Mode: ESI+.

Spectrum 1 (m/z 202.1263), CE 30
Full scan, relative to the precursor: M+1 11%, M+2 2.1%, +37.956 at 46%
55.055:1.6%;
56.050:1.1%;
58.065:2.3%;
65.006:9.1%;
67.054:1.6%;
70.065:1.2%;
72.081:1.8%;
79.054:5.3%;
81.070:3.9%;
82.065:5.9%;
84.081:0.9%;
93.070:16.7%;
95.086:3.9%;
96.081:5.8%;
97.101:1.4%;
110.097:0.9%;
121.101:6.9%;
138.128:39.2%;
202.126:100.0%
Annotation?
Level 2: 9-methanesulfinylnonanenitrile | C10H19NOS | [M+H]+ | CS(=O)CCCCCCCCC#N Regioisomers cannot be ruled out by MS2. Belongs to Sulfoxides. RT 408 s.
Peaks:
- 79.054 = C6H7+
- 81.070 = C6H9+
- 82.065 = C5H8N+ (piece *CCCCC#N)
- 93.070 = C7H9+
- 95.086 = C7H11+
- 96.081 = C6H10N+ (piece *CCCCCC#N)
- 121.101 = C9H13+ (CH7NOS lost)
- 138.128 = C9H16N+ (piece *CCCCCCCCC#N)
- 202.126 = precursor

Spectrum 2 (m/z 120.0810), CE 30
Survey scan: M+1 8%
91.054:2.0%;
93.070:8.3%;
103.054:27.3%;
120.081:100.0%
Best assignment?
Composition C8H10N+; not identified further. May be an in-source fragment. (p = 1.00). RT 407 s.
Peaks:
- 91.054 = C7H7+ (CH3N lost)
- 93.070 = C7H9+ (HCN lost)
- 103.054 = C8H7+ (NH3 lost)
- 120.081 = precursor

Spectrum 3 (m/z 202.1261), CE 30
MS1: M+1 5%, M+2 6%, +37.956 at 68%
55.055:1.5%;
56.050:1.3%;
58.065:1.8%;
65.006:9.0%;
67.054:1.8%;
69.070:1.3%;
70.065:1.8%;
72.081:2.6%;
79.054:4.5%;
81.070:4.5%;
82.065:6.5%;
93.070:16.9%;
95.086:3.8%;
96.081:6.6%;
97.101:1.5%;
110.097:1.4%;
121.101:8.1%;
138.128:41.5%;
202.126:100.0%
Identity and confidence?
[M+H]+ of C10H19NOS. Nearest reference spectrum 9-methanesulfinylnonanenitrile, CS(=O)CCCCCCCCC#N; the fit is partial, so an isomer is as likely. Class: Organosulfur compounds / Sulfoxides. RT 422 s.
Peaks:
- 79.054 = C6H7+
- 81.070 = C6H9+
- 82.065 = C5H8N+
- 93.070 = C7H9+
- 95.086 = C7H11+
- 96.081 = C6H10N+
- 121.101 = C9H13+ (CH7NOS lost)
- 138.128 = C9H16N+ (CH4OS lost)
- 202.126 = precursor

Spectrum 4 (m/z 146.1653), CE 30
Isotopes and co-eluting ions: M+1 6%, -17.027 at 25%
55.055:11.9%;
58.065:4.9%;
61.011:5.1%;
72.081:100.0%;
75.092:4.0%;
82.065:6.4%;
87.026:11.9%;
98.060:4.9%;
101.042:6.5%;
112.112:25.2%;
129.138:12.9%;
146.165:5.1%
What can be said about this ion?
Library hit: spermidine; C7H19N3; [M+H]+; N(CCCN)CCCCN. Compound class: Organic nitrogen compounds > Organonitrogen compounds. RT 409 s.
Peaks:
- 55.055 = C4H7+ (C3H13N3 lost)
- 58.065 = C3H8N+ (C4H12N2 lost)
- 72.081 = C4H10N+ (piece *CCCCN)
- 75.092 = C3H11N2+ (C4H9N lost)
- 129.138 = C7H17N2+ (NH3 lost)
- 146.165 = precursor

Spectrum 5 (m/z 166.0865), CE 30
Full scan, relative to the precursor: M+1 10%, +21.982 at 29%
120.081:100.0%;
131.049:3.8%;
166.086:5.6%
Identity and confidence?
Putatively Phenylalanine (C9H11NO2, [M+H]+): NC(Cc1ccccc1)C(=O)O No standard was run, so an isomer is possible. Belongs to Organic acids and derivatives / Carboxylic acids and derivatives. RT 404 s.
Peaks:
- 120.081 = C8H10N+ (CH2O2 lost)
- 131.049 = C9H7O+ (H2O + NH3 lost)
- 166.086 = precursor

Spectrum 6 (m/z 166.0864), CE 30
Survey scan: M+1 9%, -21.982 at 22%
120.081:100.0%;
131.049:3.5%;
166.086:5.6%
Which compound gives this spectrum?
C9H12NO2+; most likely C9H11NO2 as [M+H]+. No structure assigned. Class: Carboxylic acids and derivatives. (p = 1.00). RT 411 s.
Peaks:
- 120.081 = C8H10N+ (CH2O2 lost)
- 166.086 = precursor
Ranked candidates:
- Cinnamic acid, O=C(O)C=Cc1ccccc1 as [M+NH4]+ (0.16)
- Phenylalanine, NC(Cc1ccccc1)C(=O)O as [M+H]+ (0.08)
- not listed (0.76)

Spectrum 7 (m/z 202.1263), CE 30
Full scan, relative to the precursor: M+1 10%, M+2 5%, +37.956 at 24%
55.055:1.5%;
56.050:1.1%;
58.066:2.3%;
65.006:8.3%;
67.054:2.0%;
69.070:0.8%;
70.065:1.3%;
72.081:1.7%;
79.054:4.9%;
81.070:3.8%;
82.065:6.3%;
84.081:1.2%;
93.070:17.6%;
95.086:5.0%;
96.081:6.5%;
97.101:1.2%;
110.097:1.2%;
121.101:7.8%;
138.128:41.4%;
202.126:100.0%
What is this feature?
Level 2: 9-methanesulfinylnonanenitrile | C10H19NOS | [M+H]+ | CS(=O)CCCCCCCCC#N. (Organosulfur compounds / Sulfoxides). RT 404 s.
Peaks:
- 79.054 = C6H7+
- 81.070 = C6H9+
- 82.065 = C5H8N+ (piece *CCCCC#N)
- 93.070 = C7H9+
- 95.086 = C7H11+
- 96.081 = C6H10N+ (piece *CCCCCC#N)
- 121.101 = C9H13+ (CH7NOS lost)
- 138.128 = C9H16N+ (piece *CCCCCCCCC#N)
- 202.126 = precursor

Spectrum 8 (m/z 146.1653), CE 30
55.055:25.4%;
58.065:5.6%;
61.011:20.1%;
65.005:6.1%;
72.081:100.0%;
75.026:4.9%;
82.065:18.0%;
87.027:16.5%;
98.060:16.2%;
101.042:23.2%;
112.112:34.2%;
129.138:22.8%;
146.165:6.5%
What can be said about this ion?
[M+H]+ of spermidine (C7H19N3); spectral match. C(CN)CNCCCCN. Belongs to Organic nitrogen compounds > Organonitrogen compounds. RT 416 s.
Peaks:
- 55.055 = C4H7+ (C3H13N3 lost)
- 58.065 = C3H8N+ (C4H12N2 lost)
- 72.081 = C4H10N+ (piece *CCCCN)
- 129.138 = C7H17N2+ (NH3 lost)
- 146.165 = precursor

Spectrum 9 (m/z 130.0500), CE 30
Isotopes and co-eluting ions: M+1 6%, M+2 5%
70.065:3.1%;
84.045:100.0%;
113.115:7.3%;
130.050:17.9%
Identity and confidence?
Composition C5H8NO3+; not identified further. (p = 1.00). RT 411 s.
Peaks:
- 84.045 = C4H6NO+ (CH2O2 lost)
- 130.050 = precursor

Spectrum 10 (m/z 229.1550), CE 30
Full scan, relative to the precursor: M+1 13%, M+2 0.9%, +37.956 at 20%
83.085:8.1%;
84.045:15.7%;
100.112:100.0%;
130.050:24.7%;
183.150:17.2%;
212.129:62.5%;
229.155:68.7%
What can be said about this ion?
Composition C11H21N2O3+; not identified further. Class: Carboxylic acids and derivatives. (p = 1.00). RT 403 s.
Peaks:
- 83.085 = C6H11+
- 84.045 = C4H6NO+
- 100.112 = C6H14N+
- 130.050 = C5H8NO3+ (C6H13N lost)
- 183.150 = C10H19N2O+ (CH2O2 lost)
- 212.129 = C11H18NO3+ (NH3 lost)
- 229.155 = precursor

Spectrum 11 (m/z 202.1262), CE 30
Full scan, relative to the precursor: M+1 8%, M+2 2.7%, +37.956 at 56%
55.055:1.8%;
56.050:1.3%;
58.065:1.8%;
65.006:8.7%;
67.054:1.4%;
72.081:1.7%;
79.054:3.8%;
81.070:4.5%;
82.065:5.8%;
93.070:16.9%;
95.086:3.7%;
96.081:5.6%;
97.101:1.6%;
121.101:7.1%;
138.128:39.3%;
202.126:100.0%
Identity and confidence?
Level 2: 9-methanesulfinylnonanenitrile | C10H19NOS | [M+H]+ | CS(=O)CCCCCCCCC#N. (Sulfoxides). RT 412 s.
Peaks:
- 79.054 = C6H7+
- 81.070 = C6H9+
- 82.065 = C5H8N+ (piece *CCCCC#N)
- 93.070 = C7H9+
- 95.086 = C7H11+
- 96.081 = C6H10N+ (piece *CCCCCC#N)
- 121.101 = C9H13+ (CH7NOS lost)
- 138.128 = C9H16N+ (piece *CCCCCCCCC#N)
- 202.126 = precursor

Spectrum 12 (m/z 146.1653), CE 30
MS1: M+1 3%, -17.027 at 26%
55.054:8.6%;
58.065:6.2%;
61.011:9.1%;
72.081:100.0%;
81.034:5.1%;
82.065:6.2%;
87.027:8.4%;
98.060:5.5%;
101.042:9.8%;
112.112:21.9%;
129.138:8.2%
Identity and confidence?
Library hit: spermidine; C7H19N3; [M+H]+; NCCCCNCCCN. Compound class: Organonitrogen compounds. RT 413 s.
Peaks:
- 55.054 = C4H7+ (C3H13N3 lost)
- 58.065 = C3H8N+ (C4H12N2 lost)
- 72.081 = C4H10N+ (piece *CCCCN)
- 129.138 = C7H17N2+ (NH3 lost)

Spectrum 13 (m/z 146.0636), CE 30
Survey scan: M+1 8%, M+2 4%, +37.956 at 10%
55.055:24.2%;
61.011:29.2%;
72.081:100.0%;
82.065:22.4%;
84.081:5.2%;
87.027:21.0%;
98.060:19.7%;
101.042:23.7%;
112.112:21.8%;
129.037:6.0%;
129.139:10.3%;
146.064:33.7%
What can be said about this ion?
Composition C6H12NOS+; not identified further. Class: Sulfoxides. (p = 1.00). RT 425 s.
Peaks:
- 55.055 = C4H7+ (C2H5NOS lost)
- 61.011 = C2H5S+ (C4H7NO lost)
- 72.081 = C4H10N+ (C2H2OS lost)
- 82.065 = C5H8N+ (CH4OS lost)
- 84.081 = C5H10N+ (CH2OS lost)
- 87.027 = C4H7S+ (C2H5NO lost)
- 98.060 = C5H8NO+ (CH4S lost)
- 101.042 = C5H9S+ (CH3NO lost)
- 129.037 = C6H9OS+ (NH3 lost)
- 146.064 = precursor

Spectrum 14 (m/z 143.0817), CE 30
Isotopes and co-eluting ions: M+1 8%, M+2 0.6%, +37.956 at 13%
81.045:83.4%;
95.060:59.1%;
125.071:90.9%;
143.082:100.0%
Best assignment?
C6H11N2O2+; most likely C6H10N2O2 as [M+H]+. No structure assigned. (p = 0.98). RT 408 s.
Peaks:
- 81.045 = C4H5N2+ (C2H6O2 lost)
- 95.060 = C5H7N2+ (CH4O2 lost)
- 125.071 = C6H9N2O+ (H2O lost)
- 143.082 = precursor

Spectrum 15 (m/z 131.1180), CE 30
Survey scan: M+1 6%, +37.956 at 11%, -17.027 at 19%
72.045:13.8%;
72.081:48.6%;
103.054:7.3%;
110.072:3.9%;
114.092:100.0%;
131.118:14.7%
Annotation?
[M+H]+ of C6H14N2O: N-acetylputrescine, CC(=O)NCCCCN. Class: Carboximidic acids and derivatives. (p = 0.99). RT 406 s.
Peaks:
- 72.045 = C3H6NO+ (C3H9N lost)
- 72.081 = C4H10N+ (piece *CCCCN)
- 114.092 = C6H12NO+ (NH3 lost)
- 131.118 = precursor
Ranked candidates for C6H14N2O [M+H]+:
- N-acetylputrescine, CC(=O)NCCCCN (0.99)
- not listed (0.01)

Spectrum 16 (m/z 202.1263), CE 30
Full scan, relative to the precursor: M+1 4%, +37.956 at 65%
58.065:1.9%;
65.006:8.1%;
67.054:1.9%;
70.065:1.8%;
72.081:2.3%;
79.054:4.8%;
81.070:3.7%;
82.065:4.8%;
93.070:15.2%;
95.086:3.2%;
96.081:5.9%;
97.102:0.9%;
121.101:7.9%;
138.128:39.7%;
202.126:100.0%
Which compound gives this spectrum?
Level 2: 9-methanesulfinylnonanenitrile | C10H19NOS | [M+H]+ | CS(=O)CCCCCCCCC#N. (Organosulfur compounds / Sulfoxides). RT 415 s.
Peaks:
- 79.054 = C6H7+
- 81.070 = C6H9+
- 82.065 = C5H8N+ (piece *CCCCC#N)
- 93.070 = C7H9+
- 95.086 = C7H11+
- 96.081 = C6H10N+ (piece *CCCCCC#N)
- 121.101 = C9H13+ (CH7NOS lost)
- 138.128 = C9H16N+ (piece *CCCCCCCCC#N)
- 202.126 = precursor

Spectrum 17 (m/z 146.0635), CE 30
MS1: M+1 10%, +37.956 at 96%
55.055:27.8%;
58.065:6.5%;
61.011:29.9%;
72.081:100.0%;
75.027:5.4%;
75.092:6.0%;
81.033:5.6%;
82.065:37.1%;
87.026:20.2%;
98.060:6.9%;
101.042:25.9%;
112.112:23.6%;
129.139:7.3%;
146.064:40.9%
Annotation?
Composition C6H12NOS+; not identified further. Class: Sulfoxides. (p = 1.00). RT 420 s.
Peaks:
- 55.055 = C4H7+ (C2H5NOS lost)
- 58.065 = C3H8N+ (C3H4OS lost)
- 61.011 = C2H5S+ (C4H7NO lost)
- 72.081 = C4H10N+ (C2H2OS lost)
- 75.027 = C3H7S+ (C3H5NO lost)
- 81.033 = C5H5O+ (CH7NS lost)
- 82.065 = C5H8N+ (CH4OS lost)
- 87.026 = C4H7S+ (C2H5NO lost)
- 98.060 = C5H8NO+ (CH4S lost)
- 101.042 = C5H9S+ (CH3NO lost)
- 146.064 = precursor

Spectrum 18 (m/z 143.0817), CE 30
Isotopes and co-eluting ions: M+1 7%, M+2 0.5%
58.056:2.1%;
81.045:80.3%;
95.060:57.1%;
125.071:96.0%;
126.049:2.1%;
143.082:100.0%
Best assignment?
C6H11N2O2+; most likely C6H10N2O2 as [M+H]+. No structure assigned. (p = 0.98). RT 404 s.
Peaks:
- 81.045 = C4H5N2+ (C2H6O2 lost)
- 95.060 = C5H7N2+ (CH4O2 lost)
- 125.071 = C6H9N2O+ (H2O lost)
- 143.082 = precursor

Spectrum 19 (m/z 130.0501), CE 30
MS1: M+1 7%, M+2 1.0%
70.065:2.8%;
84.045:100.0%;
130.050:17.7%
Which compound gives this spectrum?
Composition C5H8NO3+; not identified further. May be an in-source fragment. (p = 1.00). RT 404 s.
Peaks:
- 84.045 = C4H6NO+ (CH2O2 lost)
- 130.050 = precursor

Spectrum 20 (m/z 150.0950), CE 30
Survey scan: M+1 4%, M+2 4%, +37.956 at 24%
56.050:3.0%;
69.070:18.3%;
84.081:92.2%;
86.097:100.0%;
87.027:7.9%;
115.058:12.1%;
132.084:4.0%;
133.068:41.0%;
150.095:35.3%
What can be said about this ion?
C6H16NOS+; most likely C6H15NOS as [M+H]+. No structure assigned. (p = 0.99). RT 424 s.
Peaks:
- 69.070 = C5H9+ (CH7NOS lost)
- 84.081 = C5H10N+ (CH6OS lost)
- 86.097 = C5H12N+ (CH4OS lost)
- 87.027 = C4H7S+ (C2H9NO lost)
- 115.058 = C6H11S+ (H2O + NH3 lost)
- 132.084 = C6H14NS+ (H2O lost)
- 133.068 = C6H13OS+ (NH3 lost)
- 150.095 = precursor
Ranked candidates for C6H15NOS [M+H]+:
- 5-methylsulfinylpentan-1-amine, CS(=O)CCCCCN (0.32)
- not listed (0.68)

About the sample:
Sample origin: Arabidopsis thaliana
Acquired on: Thermo Q Exactive HF hybrid Orbitrap
Run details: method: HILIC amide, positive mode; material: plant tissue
Title: Arabidopsis Nit1 knockout metabolomics
